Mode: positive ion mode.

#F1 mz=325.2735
85.0284 / 100 <C4H5O2+>
95.0854 / 16 <C7H11+>
81.0704 / 12 <C6H9+>
59.0490 / 10 <C3H7O+>
293.2469 / 9 <C19H33O2+>
235.2061 / 9 <C16H27O+>
251.2357 / 9 <C17H31O+>
109.1019 / 9 <C8H13+>
217.1949 / 7
86.0328 / 4
93.0693 / 4 <C7H9+>
97.1017 / 4 <C7H13+>
97.0638 / 4
83.0847 / 4
67.0542 / 4
193.1989 / 4
137.1316 / 3
95.0505 / 3
111.1164 / 3
119.0854 / 3
125.0594 / 3
113.0590 / 3
123.1172 / 3
79.0537 / 3
107.0850 / 3
55.0549 / 3
121.1022 / 3
252.2401 / 3
Assignment: Ion C20H37O3+, likely [M+H]+ of C20H36O3; structure open. Estimated probability 0.95. Elutes at 666 s.

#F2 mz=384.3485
338.3419 / 100 <C22H44NO+>
321.3174 / 35
97.1007 / 21 <C7H13+>
83.0856 / 20 <C6H11+>
339.3411 / 18
95.0853 / 18 <C7H11+>
339.3497 / 18
125.0953 / 14 <C8H13O+>
97.0638 / 14
111.1160 / 14 <C8H15+>
303.3117 / 12
69.0694 / 12 <C5H9+>
109.1003 / 11 <C8H13+>
93.0695 / 10 <C7H9+>
111.0805 / 9 <C7H11O+>
81.0702 / 9 <C6H9+>
135.1169 / 9 <C10H15+>
57.0696 / 8 <C4H9+>
100.0756 / 8 <C5H10NO+>
121.1017 / 8 <C9H13+>
198.1863 / 8 <C12H24NO+>
85.1012 / 7 <C6H13+>
237.2411 / 7
149.1331 / 7 <C11H17+>
167.1403 / 6
209.1952 / 6
181.2044 / 6
123.1173 / 6 <C9H15+>
Assignment: Ion C23H46NO3+, likely [M+H]+ of C23H45NO3; structure open. Estimated probability 0.92. Elutes at 729 s.
Candidates for C23H45NO3 [M+H]+, with the chance of each: 23-amino-23-oxotricosanoic acid, NC(=O)CCCCCCCCCCCCCCCCCCCCCC(=O)O: 14%; something else: 86%

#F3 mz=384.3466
338.3407 / 100 <C22H44NO+>
321.3165 / 34 <C22H41O+>
339.3448 / 27
83.0863 / 25 <C6H11+>
111.1176 / 24 <C8H15+>
323.2972 / 23
97.1015 / 19 <C7H13+>
109.1030 / 17
111.0828 / 14
226.2159 / 14 <C14H28NO+>
184.1718 / 13
322.3279 / 13
107.0879 / 11
322.3168 / 11
121.1030 / 11
303.3142 / 11
125.0972 / 10
135.1161 / 10 <C10H15+>
81.0707 / 10 <C6H9+>
114.0901 / 10
86.0973 / 9 <C5H12N+>
338.2821 / 9
100.0740 / 9
128.1061 / 8 <C7H14NO+>
85.0282 / 8 <C4H5O2+>
119.0903 / 8
156.1401 / 7
93.0696 / 7 <C7H9+>
Assignment: The ion is C23H46NO3+. Estimated probability 1.00. Elutes at 700 s.

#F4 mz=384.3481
338.3416 / 100 <C22H44NO+>
339.3441 / 26
321.3136 / 22 <C22H41O+>
97.1023 / 21
83.0851 / 16 <C6H11+>
109.1027 / 14
114.0912 / 14 <C6H12NO+>
111.1180 / 12
123.1162 / 10 <C9H15+>
303.3065 / 10
100.0723 / 9
86.0600 / 8 <C4H8NO+>
81.0689 / 7 <C6H9+>
121.0995 / 7
97.0649 / 7 <C6H9O+>
165.1671 / 6
321.3361 / 6
98.1108 / 6
71.0852 / 6 <C5H11+>
107.0837 / 6
326.2855 / 6
339.3612 / 6
51.9293 / 6
322.3167 / 5
93.0686 / 5
128.1055 / 5
268.2573 / 5
320.3385 / 5
Assignment: The ion is C23H46NO3+. Estimated probability 0.95. Elutes at 689 s.

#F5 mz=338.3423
338.3440 / 100 <precursor>
97.1009 / 78 <C7H13+>
83.0852 / 60 <C6H11+>
95.0849 / 54 <C7H11+>
135.1163 / 48 <C10H15+>
57.0699 / 48 <C4H9+>
100.0749 / 38 <C5H10NO+>
321.3153 / 35 <C22H41O+>
69.0693 / 33 <C5H9+>
114.0915 / 33 <C6H12NO+>
81.0699 / 29 <C6H9+>
109.1018 / 28 <C8H13+>
303.3048 / 28 <C22H39+>
111.0825 / 26
111.1166 / 25 <C8H15+>
55.0537 / 24 <C4H7+>
86.0599 / 24 <C4H8NO+>
149.1346 / 23
123.1169 / 22 <C9H15+>
321.3354 / 20
107.0851 / 20 <C8H11+>
128.1057 / 19
97.0652 / 19 <C6H9O+>
93.0690 / 18 <C7H9+>
170.1535 / 18 <C10H20NO+>
304.3118 / 18
142.1222 / 17 <C8H16NO+>
212.2056 / 16
Assignment: [M+H]+ of FA 22:1 amide, C22H43NO; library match, given at the level the spectrum supports. Elutes at 663 s.

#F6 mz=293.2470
293.2471 / 100 <precursor>
85.0282 / 69 <C4H5O2+>
251.2369 / 14 <C17H31O+>
81.0701 / 10 <C6H9+>
95.0850 / 10 <C7H11+>
55.0537 / 8 <C4H7+>
57.0698 / 7 <C4H9+>
83.0490 / 7 <C5H7O+>
109.1006 / 6 <C8H13+>
111.0446 / 6 <C6H7O2+>
67.0542 / 6 <C5H7+>
91.0539 / 5 <C7H7+>
97.0648 / 5 <C6H9O+>
137.0595 / 5 <C8H9O2+>
93.0696 / 5 <C7H9+>
139.0754 / 5 <C8H11O2+>
79.0542 / 5 <C6H7+>
109.0655 / 4 <C7H9O+>
113.0602 / 4 <C6H9O2+>
121.0657 / 4 <C8H9O+>
105.0698 / 4 <C8H9+>
95.0490 / 4 <C6H7O+>
83.0850 / 4 <C6H11+>
97.1017 / 4 <C7H13+>
69.0689 / 4 <C5H9+>
121.1004 / 3 <C9H13+>
123.1172 / 3 <C9H15+>
71.0857 / 3 <C5H11+>
Assignment: The ion is C19H33O2+. Estimated probability 0.99. Elutes at 668 s.

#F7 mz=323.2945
85.0284 / 100 <C4H5O2+>
323.2945 / 46 <precursor>
55.0541 / 5 <C4H7+>
69.0698 / 5 <C5H9+>
57.0698 / 4 <C4H9+>
113.0602 / 4 <C6H9O2+>
86.0320 / 4
81.0699 / 4
83.0855 / 3
95.0858 / 3
67.0542 / 3
71.0491 / 3
97.1014 / 2
Assignment: Best ion formula, uncertain: C21H39O2+. Estimated probability 0.84. Possibly an in-source product of F3. Elutes at 697 s.

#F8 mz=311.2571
85.0281 / 100 <C4H5O2+>
111.0442 / 55 <C6H7O2+>
97.1005 / 27 <C7H13+>
95.0858 / 23 <C7H11+>
125.0608 / 21
309.2940 / 17
251.2373 / 16 <C17H31O+>
293.2544 / 15
81.0700 / 15 <C6H9+>
252.2458 / 14
79.0545 / 14 <C6H7+>
55.0534 / 14 <C4H7+>
293.2661 / 14
293.2420 / 13
95.0502 / 13
111.1155 / 13
311.2571 / 12 <precursor>
206.2035 / 12
195.0734 / 11
237.2346 / 11
109.0652 / 10 <C7H9O+>
127.0727 / 10
97.0659 / 9
112.0465 / 9
294.2639 / 9
137.0958 / 8 <C9H13O+>
67.0539 / 8 <C5H7+>
93.0691 / 8 <C7H9+>
Assignment: The ion is C19H35O3+. Estimated probability 0.98. Elutes at 734 s.
Candidates for C19H34O3 [M+H]+, with the chance of each: 2-[(2S)-2-hydroxytridecyl]-6-methyl-2,3-dihydropyran-4-one, CCCCCCCCCCCC(O)CC1CC(=O)C=C(C)O1: 31%; something else: 69%

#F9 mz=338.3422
338.3409 / 100 <precursor>
97.1012 / 76 <C7H13+>
95.0855 / 60 <C7H11+>
57.0699 / 54 <C4H9+>
83.0853 / 49 <C6H11+>
109.1014 / 48 <C8H13+>
81.0694 / 41 <C6H9+>
135.1165 / 36 <C10H15+>
100.0760 / 35 <C5H10NO+>
111.1174 / 34 <C8H15+>
321.3158 / 34 <C22H41O+>
303.3023 / 29
114.0916 / 26 <C6H12NO+>
107.0856 / 25 <C8H11+>
69.0702 / 24 <C5H9+>
111.0799 / 23 <C7H11O+>
303.3133 / 23
121.1013 / 23 <C9H13+>
55.0542 / 21 <C4H7+>
149.1322 / 21 <C11H17+>
125.1322 / 21 <C9H17+>
128.1071 / 21 <C7H14NO+>
93.0692 / 20 <C7H9+>
97.0645 / 20 <C6H9O+>
156.1375 / 20 <C9H18NO+>
86.0603 / 20 <C4H8NO+>
142.1232 / 18 <C8H16NO+>
123.1166 / 18 <C9H15+>
Assignment: The ion is C22H44NO+. Class: Fatty Acyls. Estimated probability 1.00. Elutes at 662 s.

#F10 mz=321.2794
85.0284 / 100 <C4H5O2+>
321.2791 / 61 <precursor>
95.0855 / 15 <C7H11+>
55.0543 / 12 <C4H7+>
81.0701 / 9 <C6H9+>
109.1009 / 8 <C8H13+>
113.0594 / 8 <C6H9O2+>
83.0856 / 6 <C6H11+>
69.0702 / 6 <C5H9+>
97.1011 / 5 <C7H13+>
67.0545 / 5 <C5H7+>
86.0325 / 4
123.1162 / 4
93.0705 / 3
245.2258 / 3
97.0646 / 3
91.0540 / 3
107.0861 / 3
119.0853 / 3
133.1015 / 2
57.0699 / 2
95.0491 / 2
121.1010 / 2
79.0534 / 2
263.2399 / 2
Assignment: Ion C21H37O2+, likely [M+H]+ of C21H36O2; structure open. Estimated probability 0.94. Elutes at 679 s.
Candidates for C21H36O2 [M+H]+, with the chance of each: CCCCC=CCCCCCCCCCC1CC(=O)C=C(C)O1 (in silico): 14%; something else: 86%

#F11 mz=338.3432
338.3405 / 100 <precursor>
97.1007 / 75 <C7H13+>
95.0854 / 56 <C7H11+>
114.0915 / 52 <C6H12NO+>
83.0855 / 48 <C6H11+>
109.1012 / 44 <C8H13+>
69.0695 / 41 <C5H9+>
303.3034 / 41 <C22H39+>
81.0700 / 40 <C6H9+>
57.0697 / 39 <C4H9+>
55.0539 / 37 <C4H7+>
321.3146 / 35 <C22H41O+>
128.1068 / 34 <C7H14NO+>
111.1167 / 33 <C8H15+>
100.0753 / 31 <C5H10NO+>
135.1163 / 29 <C10H15+>
321.3272 / 29
139.1131 / 27
322.3350 / 26
85.1006 / 25 <C6H13+>
123.1161 / 25 <C9H15+>
97.0642 / 23 <C6H9O+>
198.1879 / 21
93.0697 / 20 <C7H9+>
149.1319 / 18 <C11H17+>
125.1304 / 18
142.1237 / 18
125.0944 / 17
Assignment: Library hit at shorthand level: FA 22:1 amide | C22H43NO | [M+H]+. Elutes at 699 s.

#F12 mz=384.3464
338.3423 / 100 <C22H44NO+>
339.3476 / 25
321.3177 / 24
97.1012 / 20 <C7H13+>
303.3038 / 17 <C22H39+>
100.0755 / 16 <C5H10NO+>
83.0852 / 15 <C6H11+>
95.0859 / 14 <C7H11+>
135.1165 / 13 <C10H15+>
109.1017 / 10 <C8H13+>
111.1159 / 10 <C8H15+>
322.3137 / 10
81.0712 / 9
107.0854 / 8 <C8H11+>
121.1008 / 8 <C9H13+>
114.0909 / 7 <C6H12NO+>
86.0601 / 7 <C4H8NO+>
123.1160 / 7 <C9H15+>
93.0703 / 6 <C7H9+>
282.2866 / 6
79.0542 / 6 <C6H7+>
111.0800 / 5 <C7H11O+>
153.1757 / 5
254.2507 / 5
142.1212 / 5
184.1729 / 5
167.1403 / 5
322.3325 / 5
Assignment: Ion C23H46NO3+, likely [M+H]+ of C23H45NO3; structure open. Estimated probability 0.99. Elutes at 674 s.

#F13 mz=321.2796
321.2785 / 100 <precursor>
85.0285 / 44 <C4H5O2+>
95.0852 / 12 <C7H11+>
137.0594 / 11 <C8H9O2+>
124.0513 / 9 <C7H8O2+•>
81.0696 / 8 <C6H9+>
121.1003 / 5 <C9H13+>
113.0595 / 4 <C6H9O2+>
111.1176 / 4 <C8H15+>
125.0595 / 4 <C7H9O2+>
93.0712 / 4
123.1152 / 4
97.1018 / 4 <C7H13+>
279.2739 / 4
79.0536 / 4 <C6H7+>
91.0529 / 4
83.0854 / 3 <C6H11+>
97.0645 / 3 <C6H9O+>
69.0704 / 3 <C5H9+>
83.0490 / 3 <C5H7O+>
109.1031 / 3
121.0633 / 3
303.2796 / 3
280.2440 / 3
86.0319 / 3
55.0549 / 3 <C4H7+>
121.0692 / 3
319.2679 / 3
Assignment: Ion C21H37O2+, likely [M+H]+ of C21H36O2; structure open. Estimated probability 0.90. Elutes at 692 s.
Candidates for C21H36O2 [M+H]+, with the chance of each: CCCCC=CCCCCCCCCCC1CC(=O)C=C(C)O1 (in silico): 14%; something else: 86%

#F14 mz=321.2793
321.2791 / 100 <precursor>
85.0284 / 39 <C4H5O2+>
279.2691 / 7 <C19H35O+>
124.0516 / 5 <C7H8O2+•>
95.0857 / 5 <C7H11+>
55.0541 / 5 <C4H7+>
81.0701 / 4 <C6H9+>
97.0642 / 4 <C6H9O+>
57.0698 / 4 <C4H9+>
137.0597 / 4 <C8H9O2+>
113.0605 / 3 <C6H9O2+>
93.0699 / 3 <C7H9+>
69.0697 / 3 <C5H9+>
125.0593 / 3 <C7H9O2+>
97.1012 / 2 <C7H13+>
83.0859 / 2 <C6H11+>
91.0540 / 2 <C7H7+>
67.0541 / 2 <C5H7+>
79.0541 / 2 <C6H7+>
95.0492 / 2 <C6H7O+>
83.0493 / 2 <C5H7O+>
107.0855 / 2 <C8H11+>
109.1010 / 2 <C8H13+>
111.0437 / 2 <C6H7O2+>
86.0328 / 2
121.1006 / 1
109.0652 / 1
138.0671 / 1
Assignment: Ion C21H37O2+, likely [M+H]+ of C21H36O2; structure open. Estimated probability 0.92. Elutes at 690 s.
Candidates for C21H36O2 [M+H]+, with the chance of each: CCCCC=CCCCCCCCCCC1CC(=O)C=C(C)O1 (in silico): 14%; something else: 86%

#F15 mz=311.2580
85.0279 / 100 <C4H5O2+>
293.2481 / 34 <C19H33O2+>
125.0584 / 31
111.0443 / 29 <C6H7O2+>
81.0697 / 28 <C6H9+>
95.0873 / 25
113.0586 / 25
109.1016 / 23 <C8H13+>
294.2509 / 22
309.2407 / 22
55.0542 / 20 <C4H7+>
97.1018 / 16 <C7H13+>
127.0745 / 16 <C7H11O2+>
235.2022 / 15
126.0659 / 15
251.2368 / 14 <C17H31O+>
311.2571 / 12 <precursor>
309.2563 / 12
217.1970 / 12
121.1018 / 11 <C9H13+>
57.0703 / 10 <C4H9+>
83.0487 / 10 <C5H7O+>
123.0787 / 10
107.0840 / 10
253.2192 / 10
135.0437 / 10
77.0392 / 9 <C6H5+>
111.1180 / 9
Assignment: Ion C19H35O3+, likely [M+H]+ of C19H34O3; structure open. Estimated probability 0.90. Elutes at 732 s.
Candidates for C19H34O3 [M+H]+, with the chance of each: 2-[(2S)-2-hydroxytridecyl]-6-methyl-2,3-dihydropyran-4-one, CCCCCCCCCCCC(O)CC1CC(=O)C=C(C)O1: 13%; something else: 87%

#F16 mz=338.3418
338.3409 / 100 <precursor>
57.0699 / 55 <C4H9+>
97.1011 / 54 <C7H13+>
83.0856 / 47 <C6H11+>
69.0698 / 44 <C5H9+>
55.0541 / 39 <C4H7+>
95.0854 / 38 <C7H11+>
321.3149 / 33 <C22H41O+>
114.0913 / 26 <C6H12NO+>
303.3045 / 26 <C22H39+>
100.0757 / 24 <C5H10NO+>
111.1168 / 23 <C8H15+>
109.1017 / 22 <C8H13+>
81.0698 / 22 <C6H9+>
121.1008 / 21 <C9H13+>
128.1067 / 20 <C7H14NO+>
135.1164 / 20 <C10H15+>
71.0856 / 17 <C5H11+>
93.0697 / 16 <C7H9+>
149.1323 / 16 <C11H17+>
107.0855 / 16 <C8H11+>
111.0808 / 15 <C7H11O+>
97.0648 / 14 <C6H9O+>
142.1234 / 13 <C8H16NO+>
125.0967 / 12 <C8H13O+>
123.1167 / 12 <C9H15+>
85.1014 / 11 <C6H13+>
86.0603 / 10 <C4H8NO+>
Assignment: The ion is C22H44NO+. Class: Fatty Acyls. Estimated probability 1.00. Elutes at 686 s.

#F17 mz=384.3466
338.3427 / 100 <C22H44NO+>
339.3497 / 24
100.0767 / 19
97.1003 / 15 <C7H13+>
93.0697 / 15 <C7H9+>
135.1198 / 14
321.3160 / 14 <C22H41O+>
95.0861 / 13 <C7H11+>
81.0688 / 11
83.0849 / 10 <C6H11+>
125.0962 / 10 <C8H13O+>
107.0844 / 9
322.3272 / 9
163.1553 / 9
123.1163 / 9 <C9H15+>
139.1193 / 9
111.0858 / 8
111.1161 / 8 <C8H15+>
303.2983 / 8
306.3430 / 8
109.0645 / 8 <C7H9O+>
83.0895 / 7
97.0662 / 7
321.3378 / 7
149.1338 / 7
322.3110 / 6 <C21H40NO+>
85.1024 / 6
305.3021 / 6
Assignment: The ion is C23H46NO3+. Estimated probability 0.99. Elutes at 704 s.

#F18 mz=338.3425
338.3420 / 100 <precursor>
57.0699 / 66 <C4H9+>
55.0541 / 51 <C4H7+>
69.0699 / 49 <C5H9+>
83.0856 / 45 <C6H11+>
97.1013 / 40 <C7H13+>
321.3159 / 34 <C22H41O+>
95.0857 / 28 <C7H11+>
71.0855 / 25 <C5H11+>
303.3059 / 24 <C22H39+>
111.1170 / 21 <C8H15+>
81.0699 / 20 <C6H9+>
100.0756 / 18 <C5H10NO+>
114.0911 / 18 <C6H12NO+>
109.1013 / 18 <C8H13+>
135.1170 / 16 <C10H15+>
97.0646 / 14 <C6H9O+>
121.1007 / 14 <C9H13+>
128.1072 / 13 <C7H14NO+>
111.0811 / 13 <C7H11O+>
149.1325 / 12 <C11H17+>
107.0859 / 11 <C8H11+>
93.0703 / 11 <C7H9+>
125.0963 / 10 <C8H13O+>
67.0543 / 10 <C5H7+>
142.1231 / 10 <C8H16NO+>
322.3177 / 9
86.0599 / 8 <C4H8NO+>
Assignment: The ion is C22H44NO+. Class: Fatty Acyls. Estimated probability 1.00. Elutes at 686 s.

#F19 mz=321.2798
321.2787 / 100 <precursor>
85.0283 / 40 <C4H5O2+>
95.0855 / 8 <C7H11+>
124.0526 / 6 <C7H8O2+•>
137.0606 / 5 <C8H9O2+>
279.2695 / 5 <C19H35O+>
83.0853 / 4 <C6H11+>
93.0701 / 4 <C7H9+>
97.1008 / 4 <C7H13+>
97.0652 / 4 <C6H9O+>
81.0706 / 4 <C6H9+>
107.0850 / 3 <C8H11+>
119.0872 / 3
57.0699 / 3 <C4H9+>
111.0435 / 3 <C6H7O2+>
125.0594 / 2 <C7H9O2+>
303.2700 / 2
135.1196 / 2
113.0597 / 2 <C6H9O2+>
79.0545 / 2 <C6H7+>
138.0658 / 2
109.1020 / 2 <C8H13+>
55.0544 / 2 <C4H7+>
95.0502 / 2
121.1002 / 2 <C9H13+>
121.0638 / 2
139.0744 / 2 <C8H11O2+>
109.0650 / 2 <C7H9O+>
Assignment: Ion C21H37O2+, likely [M+H]+ of C21H36O2; structure open. Estimated probability 0.92. Elutes at 691 s.
Candidates for C21H36O2 [M+H]+, with the chance of each: CCCCC=CCCCCCCCCCC1CC(=O)C=C(C)O1 (in silico): 14%; something else: 86%

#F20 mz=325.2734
85.0285 / 100 <C4H5O2+>
95.0854 / 16 <C7H11+>
81.0697 / 12 <C6H9+>
109.1012 / 9 <C8H13+>
59.0491 / 9 <C3H7O+>
235.2043 / 8 <C16H27O+>
293.2477 / 8 <C19H33O2+>
217.1941 / 7
251.2362 / 7 <C17H31O+>
123.1167 / 6 <C9H15+>
86.0323 / 6
83.0854 / 5 <C6H11+>
97.1020 / 4 <C7H13+>
111.1161 / 4
225.2181 / 4
97.0648 / 4
55.0544 / 3
133.1010 / 3
137.1344 / 3
113.0611 / 3
83.0490 / 2
193.1940 / 2
69.0691 / 2
119.0855 / 2
79.0551 / 2
252.2393 / 2
95.0487 / 2
Assignment: Ion C20H37O3+, likely [M+H]+ of C20H36O3; structure open. Estimated probability 0.95. Elutes at 666 s.

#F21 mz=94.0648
94.0655 / 100 <precursor>
51.0220 / 7 <C4H3+>
78.0335 / 6 <C5H4N+>
53.0387 / 5 <C4H5+>
77.0352 / 4
53.0020 / 3
67.0545 / 3 <C5H7+>
79.0369 / 3
92.0501 / 3
50.0151 / 2 <C4H2+•>
91.0532 / 2
65.0371 / 2
55.0531 / 1
80.0636 / 1
Assignment: The ion is C6H8N+. Estimated probability 1.00. Elutes at 674 s.

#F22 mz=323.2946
85.0284 / 100 <C4H5O2+>
323.2945 / 38 <precursor>
69.0698 / 5 <C5H9+>
55.0542 / 4 <C4H7+>
57.0698 / 4 <C4H9+>
81.0699 / 4
86.0320 / 4
113.0604 / 4
95.0858 / 3
83.0857 / 3
67.0542 / 3
71.0492 / 3
97.1014 / 2
Assignment: Best ion formula, uncertain: C21H39O2+. Estimated probability 0.84. Elutes at 698 s.

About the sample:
Source: Dictyotales
Mass spectrometer: UHPLC-ESI-MS qTof
Preparation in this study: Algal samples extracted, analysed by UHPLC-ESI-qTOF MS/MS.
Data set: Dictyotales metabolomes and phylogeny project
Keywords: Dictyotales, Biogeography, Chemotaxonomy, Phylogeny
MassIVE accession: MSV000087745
